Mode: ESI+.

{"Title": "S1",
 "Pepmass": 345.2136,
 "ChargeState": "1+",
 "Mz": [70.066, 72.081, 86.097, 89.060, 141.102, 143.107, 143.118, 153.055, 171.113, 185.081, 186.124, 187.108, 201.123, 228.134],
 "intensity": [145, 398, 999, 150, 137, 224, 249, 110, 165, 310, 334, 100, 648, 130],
 "ion": ["C4H8N+", "C4H10N+", "C5H12N+", "C4H9O2+", "C7H13N2O+", "C8H15O2+", "C7H15N2O+", "C8H9O3+", "C8H15N2O2+", "C9H13O4+", "C8H16N3O2+", "C8H15N2O3+", "C9H17N2O3+", "C10H18N3O3+"]}
ID: C15H29N4O5+; most likely C15H28N4O5 as [M+H]+. No structure assigned. Eluted at 129 s.

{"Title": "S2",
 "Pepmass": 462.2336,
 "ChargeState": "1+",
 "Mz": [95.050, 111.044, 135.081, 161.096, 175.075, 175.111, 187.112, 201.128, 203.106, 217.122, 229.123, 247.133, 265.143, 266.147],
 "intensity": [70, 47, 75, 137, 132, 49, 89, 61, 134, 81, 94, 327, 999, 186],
 "ion": ["C6H7O+", "C6H7O2+", "C9H11O+", "C11H13O+", "C11H11O2+", "C12H15O+", "C13H15O+", "C14H17O+", "C13H15O2+", "C14H17O2+", "C15H17O2+", "C15H19O3+", "C15H21O4+", ""]}
ID: C21H36NO10+; most likely C21H32O10 as [M+NH4]+. No structure assigned. Eluted at 112 s.
Chance of each structure for C21H32O10 [M+NH4]+: dihydrophaseic acid 4-O-glucoside, CC(C=CC1(O)C2(C)COC1(C)CC(OC1OC(CO)C(O)C(O)C1O)C2)=CC(=O)O (43%); CC1C2(OC3OC(CO)C(O)C(O)C3O)CC34CC(=O)OC3(CC(O)C4C)C1(C)CO2 (11%); none of these (46%)

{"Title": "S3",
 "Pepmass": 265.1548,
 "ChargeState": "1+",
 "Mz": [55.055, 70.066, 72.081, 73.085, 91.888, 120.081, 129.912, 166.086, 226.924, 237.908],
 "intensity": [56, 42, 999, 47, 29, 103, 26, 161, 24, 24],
 "ion": ["C4H7+", "C4H8N+", "C4H10N+ (piece *C(N)C(C)C)", "", "", "C8H10N+ phenylalanine immonium", "", "C9H12NO2+ loss of C5H9NO", "", ""]}
ID: Level 2: Valylphenylalanine | C14H20N2O3 | [M+H]+ | CC(C)C(N)C(O)=NC(Cc1ccccc1)C(=O)O. Eluted at 124 s.

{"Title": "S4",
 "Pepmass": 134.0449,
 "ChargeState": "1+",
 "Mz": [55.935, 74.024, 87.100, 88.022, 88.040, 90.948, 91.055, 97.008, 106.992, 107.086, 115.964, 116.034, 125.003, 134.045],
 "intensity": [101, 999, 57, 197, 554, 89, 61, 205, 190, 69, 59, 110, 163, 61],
 "ion": ["", "C2H4NO2+ loss of C2H4O2", "", "", "C3H6NO2+ loss of CH2O2", "", "", "", "", "", "", "C4H6NO3+ loss of H2O", "", "precursor"]}
ID: Aspartic acid, NC(CC(=O)O)C(=O)O; C4H7NO4, [M+H]+. No standard was run. Eluted at 103 s.
Chance of each structure for C4H7NO4 [M+H]+: Aspartic acid, NC(CC(=O)O)C(=O)O (94%); none of these (6%)

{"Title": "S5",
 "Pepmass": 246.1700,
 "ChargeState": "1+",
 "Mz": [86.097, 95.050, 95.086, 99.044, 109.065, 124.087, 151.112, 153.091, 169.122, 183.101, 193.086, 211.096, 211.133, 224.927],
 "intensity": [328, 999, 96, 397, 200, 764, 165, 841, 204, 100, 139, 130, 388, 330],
 "ion": ["", "C6H7O+", "C7H11+", "C5H7O2+", "C7H9O+", "", "C10H15O+ loss of C2H9NO3", "C9H13O2+ loss of C3H11NO2", "C10H17O2+ loss of C2H7NO2", "C10H15O3+ loss of C2H9NO", "", "", "C12H19O3+ loss of H2O + NH3", ""]}
ID: The ion is C12H24NO4+. Eluted at 127 s.

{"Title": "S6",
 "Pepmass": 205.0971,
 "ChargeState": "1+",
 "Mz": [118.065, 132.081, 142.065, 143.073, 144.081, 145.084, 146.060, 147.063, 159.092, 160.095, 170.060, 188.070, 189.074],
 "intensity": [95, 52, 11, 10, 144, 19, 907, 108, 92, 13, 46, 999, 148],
 "ion": ["C8H8N+ loss of C3H5NO2", "C9H10N+ loss of C2H3NO2", "C10H8N+ loss of CH5NO2", "", "C10H10N+ loss of CH3NO2", "", "C9H8NO+ loss of C2H5NO", "", "C10H11N2+ loss of CH2O2", "", "C11H8NO+ loss of H2O + NH3", "C11H10NO2+ loss of NH3", ""]}
ID: Neutral formula C11H12N2O2 ([M+H]+); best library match Tryptophan, SMILES NC(Cc1c[nH]c2ccccc12)C(=O)O. The spectrum does not separate it from O=C(O)CNCc1c[nH]c2ccccc12. Eluted at 61 s.

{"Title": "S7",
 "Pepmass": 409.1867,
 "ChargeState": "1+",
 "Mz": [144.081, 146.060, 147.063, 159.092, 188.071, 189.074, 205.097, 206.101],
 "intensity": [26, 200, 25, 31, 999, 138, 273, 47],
 "ion": ["", "C9H8NO+", "", "", "C11H10NO2+", "", "C11H13N2O2+", ""]}
ID: The ion is C22H25N4O4+. Eluted at 63 s.
Chance of each structure for C11H12N2O2 [2M+H]+: Tryptophan, NC(Cc1c[nH]c2ccccc12)C(=O)O (30%); none of these (70%)

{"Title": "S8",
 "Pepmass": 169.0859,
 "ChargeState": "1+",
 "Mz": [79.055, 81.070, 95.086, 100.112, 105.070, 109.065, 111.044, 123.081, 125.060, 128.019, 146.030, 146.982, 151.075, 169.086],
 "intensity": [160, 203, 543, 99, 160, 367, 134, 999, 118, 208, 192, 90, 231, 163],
 "ion": ["C6H7+ loss of C3H6O3", "C6H9+ loss of C3H4O3", "C7H11+ loss of C2H2O3", "", "C8H9+ loss of CH2O2 + H2O", "C7H9O+ loss of C2H4O2", "C6H7O2+ loss of C3H6O", "C8H11O+ loss of CH2O2", "C7H9O2+ loss of C2H4O", "", "", "", "C9H11O2+ loss of H2O", "precursor"]}
ID: C9H13O3+; most likely C9H12O3 as [M+H]+. No structure assigned. Eluted at 104 s.

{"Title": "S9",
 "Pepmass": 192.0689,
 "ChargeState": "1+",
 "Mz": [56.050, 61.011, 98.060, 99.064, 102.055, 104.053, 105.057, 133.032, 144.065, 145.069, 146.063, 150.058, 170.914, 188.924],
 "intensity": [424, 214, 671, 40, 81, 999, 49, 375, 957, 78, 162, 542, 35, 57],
 "ion": ["C3H6N+", "C2H5S+", "C5H8NO+ loss of C2H6O2S", "", "C4H8NO2+ loss of C3H6OS", "C4H10NS+ loss of C3H4O3", "", "C5H9O2S+ loss of C2H5NO", "C6H10NO3+ loss of CH4S", "", "C6H12NOS+ loss of CH2O2", "C5H12NO2S+ loss of C2H2O", "", ""]}
ID: Neutral formula C7H13NO3S ([M+H]+); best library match N-acetyl-dl-methionine, SMILES N(C(C)=O)C(CCSC)C(=O)O. Ambiguous: CCCC(=O)NC(CS)C(=O)O fits too. Eluted at 69 s.

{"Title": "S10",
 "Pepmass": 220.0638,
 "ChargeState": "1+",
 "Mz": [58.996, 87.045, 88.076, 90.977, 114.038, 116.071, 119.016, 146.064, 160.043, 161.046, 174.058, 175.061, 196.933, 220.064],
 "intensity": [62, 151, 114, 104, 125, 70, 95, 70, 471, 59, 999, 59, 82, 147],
 "ion": ["C2H3S+", "C4H7O2+", "C4H10NO+", "", "C5H8NS+", "C5H10NO2+", "C4H7O2S+", "C6H12NOS+ loss of C2H2O3", "C6H10NO2S+ loss of C2H4O2", "", "C7H12NO2S+ loss of CH2O2", "", "", "precursor"]}
ID: C8H14NO4S+; most likely C8H13NO4S as [M+H]+. No structure assigned. Eluted at 83 s.
Chance of each structure for C8H13NO4S [M+H]+: COC(=O)C(C)N1CSCC1C(=O)O (in silico) (16%); none of these (84%)

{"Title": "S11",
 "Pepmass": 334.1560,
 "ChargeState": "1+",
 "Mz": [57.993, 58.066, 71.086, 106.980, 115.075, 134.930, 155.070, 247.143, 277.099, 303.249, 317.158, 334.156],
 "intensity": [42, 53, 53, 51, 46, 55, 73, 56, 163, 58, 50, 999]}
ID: Unknown. Eluted at 76 s.

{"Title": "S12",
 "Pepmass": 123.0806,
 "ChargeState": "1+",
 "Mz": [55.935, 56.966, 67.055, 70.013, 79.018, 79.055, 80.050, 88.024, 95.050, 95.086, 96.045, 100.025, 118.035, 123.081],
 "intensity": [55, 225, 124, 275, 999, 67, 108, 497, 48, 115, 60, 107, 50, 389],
 "ion": ["", "", "C5H7+ loss of C3H4O", "", "C5H3O+ loss of C3H8", "C6H7+ loss of C2H4O", "", "", "C6H7O+ loss of C2H4", "C7H11+ loss of CO", "", "", "", "precursor"]}
ID: C8H11O+; most likely C8H10O as [M+H]+. No structure assigned. Eluted at 81 s.

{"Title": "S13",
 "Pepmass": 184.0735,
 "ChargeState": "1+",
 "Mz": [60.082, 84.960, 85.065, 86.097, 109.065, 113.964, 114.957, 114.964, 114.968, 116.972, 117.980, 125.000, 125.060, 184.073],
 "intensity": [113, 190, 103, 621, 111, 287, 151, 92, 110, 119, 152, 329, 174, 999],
 "ion": ["C3H10N+", "", "C5H9O+ loss of H6NO3P", "C5H12N+ loss of H3PO4", "", "", "", "", "", "", "", "C2H6O4P+ loss of C3H9N", "", "precursor"]}
ID: The ion is C5H15NO4P+. Likely class: Organonitrogen compounds. Eluted at 64 s.

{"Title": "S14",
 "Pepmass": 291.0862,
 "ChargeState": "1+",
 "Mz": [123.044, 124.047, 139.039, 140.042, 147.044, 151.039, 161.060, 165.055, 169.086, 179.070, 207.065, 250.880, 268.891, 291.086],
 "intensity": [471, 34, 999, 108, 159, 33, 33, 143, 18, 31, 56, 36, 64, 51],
 "ion": ["C7H7O2+", "", "C7H7O3+", "", "C9H7O2+", "C8H7O3+", "C10H9O2+", "C9H9O3+", "", "C10H11O3+", "C11H11O4+ loss of C4H4O2", "", "", "precursor"]}
ID: C15H14O6, seen as [M+H]+. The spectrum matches epicatechin, Oc1cc(O)c2c(c1)OC(c1ccc(O)c(O)c1)C(O)C2 (MSI level 2). Could also be 3`,4,4`,5,7-Pentahydroxyflavan (Oc1cc(O)c2c(c1)OC(c1ccc(O)c(O)c1)CC2O). Eluted at 123 s.

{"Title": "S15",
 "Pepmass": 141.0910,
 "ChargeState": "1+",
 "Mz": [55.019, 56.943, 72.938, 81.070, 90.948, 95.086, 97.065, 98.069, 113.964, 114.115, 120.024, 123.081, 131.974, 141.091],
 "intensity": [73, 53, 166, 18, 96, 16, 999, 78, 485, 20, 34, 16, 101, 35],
 "ion": ["C3H3O+ loss of C5H10O", "", "", "", "", "", "C6H9O+ loss of C2H4O", "", "", "", "", "", "", "precursor"]}
ID: The ion is C8H13O2+. Eluted at 69 s.
Chance of each structure for C8H12O2 [M+H]+: ethenyl hex-2-enoate, C=COC(=O)C=CCCC (23%); 6-ethenoxyhex-1-en-3-one, C=COCCCC(=O)C=C (7%); CCCC=CC(=O)CC=O (in silico) (5%); 5-oxooct-6-enal, CC=CC(=O)CCCC=O (4%); ethenyl 4-methylpent-2-enoate, C=COC(=O)C=CC(C)C (4%); none of these (57%)

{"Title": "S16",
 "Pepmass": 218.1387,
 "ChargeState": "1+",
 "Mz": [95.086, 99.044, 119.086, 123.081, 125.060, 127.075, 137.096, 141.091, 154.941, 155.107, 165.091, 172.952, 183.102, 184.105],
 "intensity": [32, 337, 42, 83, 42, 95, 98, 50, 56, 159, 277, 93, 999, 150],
 "ion": ["", "C5H7O2+", "C9H11+ loss of CH9NO4", "C8H11O+ loss of C2H9NO3", "C7H9O2+ loss of C3H11NO2", "C7H11O2+ loss of C3H9NO2", "C9H13O+ loss of CH7NO3", "C8H13O2+ loss of C2H7NO2", "", "C9H15O2+ loss of CH5NO2", "C10H13O2+ loss of 2 H2O + NH3", "", "C10H15O3+ loss of H2O + NH3", ""]}
ID: C10H20NO4+; most likely C10H16O4 as [M+NH4]+. No structure assigned. Eluted at 105 s.
Chance of each structure for C10H16O4 [M+NH4]+: 6,9-dioxo-decanoic acid, CC(=O)CCC(=O)CCCCC(=O)O (18%); none of these (82%)

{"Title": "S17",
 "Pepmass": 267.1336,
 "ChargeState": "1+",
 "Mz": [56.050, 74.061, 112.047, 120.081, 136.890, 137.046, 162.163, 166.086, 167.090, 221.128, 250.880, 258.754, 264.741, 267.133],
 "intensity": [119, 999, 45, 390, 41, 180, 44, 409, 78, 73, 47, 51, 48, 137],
 "ion": ["C3H6N+", "C3H8NO+", "", "C8H10N+", "", "", "", "C9H12NO2+", "", "C12H17N2O2+ loss of CH2O2", "", "", "", "precursor"]}
ID: H-Thr-Phe-OH, CC(O)C(N)C(=O)NC(Cc1ccccc1)C(=O)O or a close isomer (C13H18N2O4, [M+H]+). Eluted at 64 s.
Chance of each structure for C13H18N2O4 [M+H]+: H-Thr-Phe-OH, CC(O)C(N)C(=O)NC(Cc1ccccc1)C(=O)O (90%); none of these (10%)

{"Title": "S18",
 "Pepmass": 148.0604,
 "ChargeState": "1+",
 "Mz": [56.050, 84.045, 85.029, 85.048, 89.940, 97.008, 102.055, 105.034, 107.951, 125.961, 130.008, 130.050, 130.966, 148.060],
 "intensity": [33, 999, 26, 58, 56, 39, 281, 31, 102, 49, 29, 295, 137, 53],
 "ion": ["C3H6N+ loss of C2H4O4", "C4H6NO+ loss of CH2O2 + H2O", "C4H5O2+ loss of CH5NO2", "", "", "", "C4H8NO2+ loss of CH2O2", "", "", "", "", "C5H8NO3+ loss of H2O", "", "precursor"]}
ID: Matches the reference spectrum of glutamic acid. Formula C5H9NO4, ion [M+H]+, structure NC(CCC(=O)O)C(=O)O. Eluted at 73 s.

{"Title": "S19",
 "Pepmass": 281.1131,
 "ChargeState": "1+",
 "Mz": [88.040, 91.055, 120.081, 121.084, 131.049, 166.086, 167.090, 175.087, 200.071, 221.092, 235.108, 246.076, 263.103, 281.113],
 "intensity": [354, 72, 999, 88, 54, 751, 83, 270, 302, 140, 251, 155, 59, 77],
 "ion": ["C3H6NO2+", "C7H7+ benzyl/tropylium", "C8H10N+ phenylalanine immonium", "", "C9H7O+", "C9H12NO2+", "", "C10H11N2O+", "C12H10NO2+ loss of CH7NO3", "C11H13N2O3+ (piece *C(N)C(O)=NC(Cc1ccccc1)C(=O)O)", "C12H15N2O3+ loss of CH2O2", "C13H12NO4+ loss of H2O + NH3", "C13H15N2O4+ loss of H2O", "precursor"]}
ID: [M+H]+ of Asp-Phe (C13H16N2O5); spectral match. NC(CC(=O)O)C(O)=NC(Cc1ccccc1)C(=O)O. Eluted at 67 s.

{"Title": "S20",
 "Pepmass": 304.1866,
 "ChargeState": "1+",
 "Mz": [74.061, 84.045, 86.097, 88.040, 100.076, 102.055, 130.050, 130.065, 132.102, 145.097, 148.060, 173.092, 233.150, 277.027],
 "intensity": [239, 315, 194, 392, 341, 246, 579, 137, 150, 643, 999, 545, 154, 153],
 "ion": ["C3H8NO+", "C4H6NO+", "C5H12N+", "C3H6NO2+", "C5H10NO+", "C4H8NO2+", "C5H8NO3+", "C9H8N+", "C6H14NO2+", "C6H13N2O2+", "C5H10NO4+", "C7H13N2O3+", "C10H21N2O4+ loss of C3H5NO", ""]}
ID: C13H26N3O5+; most likely C13H25N3O5 as [M+H]+. No structure assigned. Eluted at 65 s.
Chance of each structure for C13H25N3O5 [M+H]+: Ala-Thr-Leu, CC(C)CC(NC(=O)C(NC(=O)C(C)N)C(C)O)C(=O)O (27%); Ala-Thr-Ile, CCC(C)C(NC(=O)C(NC(=O)C(C)N)C(C)O)C(=O)O (7%); none of these (66%)

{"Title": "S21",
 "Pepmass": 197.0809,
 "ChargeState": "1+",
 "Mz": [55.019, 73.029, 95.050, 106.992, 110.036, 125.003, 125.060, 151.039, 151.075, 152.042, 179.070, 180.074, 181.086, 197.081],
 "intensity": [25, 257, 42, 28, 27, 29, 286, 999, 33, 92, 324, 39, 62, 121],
 "ion": ["", "C3H5O2+", "C6H7O+", "", "", "", "C7H9O2+ loss of C3H4O2", "C8H7O3+ loss of C2H6O", "", "", "C10H11O3+ loss of H2O", "", "", "precursor"]}
ID: The ion is C10H13O4+. Likely class: Organooxygen compounds. Eluted at 131 s.

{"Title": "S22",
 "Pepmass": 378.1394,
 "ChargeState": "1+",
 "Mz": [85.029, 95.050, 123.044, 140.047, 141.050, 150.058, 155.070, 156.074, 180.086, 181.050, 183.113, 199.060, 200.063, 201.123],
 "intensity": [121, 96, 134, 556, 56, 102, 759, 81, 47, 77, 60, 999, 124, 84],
 "ion": ["C4H5O2+", "C6H7O+", "C7H7O2+", "C7H8O3+•", "", "", "C8H11O3+", "", "C6H14NO5+", "C9H9O4+", "", "C9H11O5+", "", ""]}
ID: Glucosyringic acid, COc1cc(C(=O)O)cc(OC)c1OC1OC(CO)C(O)C(O)C1O or a close isomer (C15H20O10, [M+NH4]+). Eluted at 59 s.
Chance of each structure for C15H20O10 [M+NH4]+: Glucosyringic acid, COc1cc(C(=O)O)cc(OC)c1OC1OC(CO)C(O)C(O)C1O (40%); Benzoic acid + 1O, 2MeO, O-Hex, COc1cc(C(=O)OC2OC(CO)C(O)C(O)C2O)cc(OC)c1O (12%); none of these (48%)

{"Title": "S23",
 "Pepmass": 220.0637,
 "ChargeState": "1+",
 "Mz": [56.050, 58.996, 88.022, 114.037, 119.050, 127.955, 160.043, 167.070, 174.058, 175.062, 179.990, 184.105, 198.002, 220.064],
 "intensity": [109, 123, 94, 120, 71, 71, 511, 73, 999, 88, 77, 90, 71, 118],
 "ion": ["C3H6N+", "C2H3S+", "C3H6NS+", "C5H8NS+", "C8H7O+", "", "C6H10NO2S+ loss of C2H4O2", "", "C7H12NO2S+ loss of CH2O2", "", "", "", "", "precursor"]}
ID: C8H14NO4S+; most likely C8H13NO4S as [M+H]+. No structure assigned. Likely class: Carboxylic acids and derivatives. Eluted at 111 s.
Chance of each structure for C8H13NO4S [M+H]+: COC(=O)C(C)N1CSCC1C(=O)O (in silico) (16%); none of these (84%)

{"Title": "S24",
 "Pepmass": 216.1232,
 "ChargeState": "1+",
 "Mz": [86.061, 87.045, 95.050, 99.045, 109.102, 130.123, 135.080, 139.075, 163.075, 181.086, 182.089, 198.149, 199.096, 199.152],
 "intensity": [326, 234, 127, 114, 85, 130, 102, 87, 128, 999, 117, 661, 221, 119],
 "ion": ["", "C4H7O2+", "C6H7O+", "C5H7O2+", "C8H13+", "", "C9H11O+ loss of CH7NO3", "C8H11O2+ loss of C2H7NO2", "C10H11O2+ loss of 2 H2O + NH3", "C10H13O3+ loss of H2O + NH3", "", "", "C10H15O4+ loss of NH3", ""]}
ID: The ion is C10H18NO4+. Eluted at 132 s.

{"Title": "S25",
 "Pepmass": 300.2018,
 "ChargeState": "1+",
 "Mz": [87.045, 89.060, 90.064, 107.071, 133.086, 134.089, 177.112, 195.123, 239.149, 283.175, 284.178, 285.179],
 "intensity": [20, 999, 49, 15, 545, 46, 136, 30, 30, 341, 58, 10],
 "ion": ["", "C4H9O2+ (piece *CCOCCO)", "", "", "C6H13O3+ (piece *CCOCCOCCO)", "", "", "", "", "C12H27O7+ loss of NH3", "", ""]}
ID: Hexaethylene glycol, OCCOCCOCCOCCOCCOCCO; C12H26O7, [M+NH4]+. No standard was run. Likely class: Organooxygen compounds. Eluted at 113 s.
Chance of each structure for C12H26O7 [M+NH4]+: Hexaethylene glycol, OCCOCCOCCOCCOCCOCCO (94%); none of these (6%)

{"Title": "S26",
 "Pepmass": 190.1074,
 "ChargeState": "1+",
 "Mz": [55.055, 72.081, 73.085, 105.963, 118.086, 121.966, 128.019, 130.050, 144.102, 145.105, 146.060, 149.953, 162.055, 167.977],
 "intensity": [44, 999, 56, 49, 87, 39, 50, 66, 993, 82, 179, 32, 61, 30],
 "ion": ["C4H7+", "C4H10N+", "", "", "C5H12NO2+ loss of C3H4O2", "", "", "C5H8NO3+ loss of C3H8O", "C7H14NO2+ loss of CH2O2", "", "", "", "", ""]}
ID: The ion is C8H16NO4+. Eluted at 109 s.

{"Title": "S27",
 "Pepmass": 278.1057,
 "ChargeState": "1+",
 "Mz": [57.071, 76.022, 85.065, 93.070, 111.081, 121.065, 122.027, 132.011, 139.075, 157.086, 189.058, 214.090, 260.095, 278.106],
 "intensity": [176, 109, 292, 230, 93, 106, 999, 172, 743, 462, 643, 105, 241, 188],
 "ion": ["C4H9+", "C2H6NS+", "C5H9O+", "C7H9+", "C7H11O+", "C8H9O+", "C3H8NO2S+", "C4H6NO2S+", "C8H11O2+", "C8H13O3+", "C8H13O3S+ loss of C3H7NO2", "C10H16NO2S+ loss of CH2O2 + H2O", "C11H18NO4S+ loss of H2O", "precursor"]}
ID: C11H20NO5S+; most likely C11H19NO5S as [M+H]+. No structure assigned. Eluted at 129 s.

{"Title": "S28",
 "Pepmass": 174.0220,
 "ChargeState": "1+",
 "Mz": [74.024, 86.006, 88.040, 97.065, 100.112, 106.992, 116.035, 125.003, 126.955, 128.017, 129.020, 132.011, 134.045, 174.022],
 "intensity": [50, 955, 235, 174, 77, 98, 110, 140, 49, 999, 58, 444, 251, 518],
 "ion": ["C2H4NO2+ loss of C4H4OS", "C3H4NS+ loss of C3H4O3", "C3H6NO2+ loss of C3H2OS", "", "", "", "C4H6NO3+ loss of C2H2S", "", "", "C5H6NOS+ loss of CH2O2", "", "C4H6NO2S+ loss of C2H2O", "", "precursor"]}
ID: The ion is C6H8NO3S+. Eluted at 77 s.
Chance of each structure for C6H7NO3S [M+H]+: CC(=O)C1=NC(C(=O)O)CS1 (in silico) (15%); 7-oxo-4-thia-1-azabicyclo[3.2.0]heptane-2-carboxylic acid, O=C(O)C1CSC2CC(=O)N21 (7%); none of these (78%)

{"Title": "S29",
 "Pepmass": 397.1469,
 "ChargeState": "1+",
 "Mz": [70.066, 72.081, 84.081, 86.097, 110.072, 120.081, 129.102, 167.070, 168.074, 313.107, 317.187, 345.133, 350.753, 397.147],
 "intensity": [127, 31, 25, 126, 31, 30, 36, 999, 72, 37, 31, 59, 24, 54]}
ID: Not annotated. Eluted at 132 s.

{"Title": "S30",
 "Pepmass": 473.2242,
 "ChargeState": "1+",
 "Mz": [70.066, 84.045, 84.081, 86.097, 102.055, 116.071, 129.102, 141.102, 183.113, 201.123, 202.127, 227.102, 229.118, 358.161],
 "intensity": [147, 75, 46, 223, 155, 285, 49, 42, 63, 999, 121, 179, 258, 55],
 "ion": ["C4H8N+", "C4H6NO+", "C5H10N+", "C5H12N+", "C4H8NO2+", "C5H10NO2+", "C6H13N2O+", "C7H13N2O+", "C9H15N2O2+", "C9H17N2O3+", "", "C10H15N2O4+", "C10H17N2O4+", "C15H24N3O7+"]}
ID: C20H33N4O9+; most likely C20H32N4O9 as [M+H]+. No structure assigned. Eluted at 130 s.
Chance of each structure for C20H32N4O9 [M+H]+: CC(C)CC(NC(=O)C(N)CC(=O)O)C(=O)NC(CCC(=O)O)C(=O)N1CCCC1C(=O)O (in silico) (9%); CCC(C)C(NC(=O)C(N)CC(=O)O)C(=O)NC(CCC(=O)O)C(=O)N1CCCC1C(=O)O (in silico) (5%); none of these (86%)

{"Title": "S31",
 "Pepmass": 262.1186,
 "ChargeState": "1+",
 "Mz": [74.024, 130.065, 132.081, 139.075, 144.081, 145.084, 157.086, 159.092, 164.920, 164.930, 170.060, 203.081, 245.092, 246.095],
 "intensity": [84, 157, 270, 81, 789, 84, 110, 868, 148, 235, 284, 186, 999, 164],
 "ion": ["C2H4NO2+", "C9H8N+", "C9H10N+", "", "C10H10N+", "", "", "C10H11N2+", "", "", "C11H8NO+ loss of C2H8N2O2", "C11H11N2O2+ loss of C2H5NO", "C13H13N2O3+ loss of NH3", ""]}
ID: Level 3: C13H15N3O3 | [M+H]+ | Trp-gly or isomer | NC(Cc1c[nH]c2ccccc12)C(=O)NCC(=O)O. Eluted at 75 s.

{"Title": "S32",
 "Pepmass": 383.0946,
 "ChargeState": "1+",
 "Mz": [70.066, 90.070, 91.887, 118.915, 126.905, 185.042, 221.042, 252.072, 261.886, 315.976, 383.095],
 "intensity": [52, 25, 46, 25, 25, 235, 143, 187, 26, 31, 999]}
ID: No annotation. Eluted at 61 s.

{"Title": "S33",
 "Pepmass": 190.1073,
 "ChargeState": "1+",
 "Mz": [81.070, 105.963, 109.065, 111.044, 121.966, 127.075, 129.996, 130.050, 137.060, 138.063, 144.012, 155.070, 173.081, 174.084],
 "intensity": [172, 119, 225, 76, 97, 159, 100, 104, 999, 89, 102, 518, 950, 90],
 "ion": ["C6H9+", "", "C7H9O+ loss of CH7NO3", "C6H7O2+ loss of C2H9NO2", "", "C7H11O2+ loss of CH5NO2", "", "", "C8H9O2+ loss of 2 H2O + NH3", "", "", "C8H11O3+ loss of H2O + NH3", "C8H13O4+ loss of NH3", ""]}
ID: The ion is C8H16NO4+. Eluted at 84 s.

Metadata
Species: Homo sapiens
Instrument: Q Exactive
Study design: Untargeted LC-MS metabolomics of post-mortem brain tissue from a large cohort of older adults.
Material: brain tissue
Dataset: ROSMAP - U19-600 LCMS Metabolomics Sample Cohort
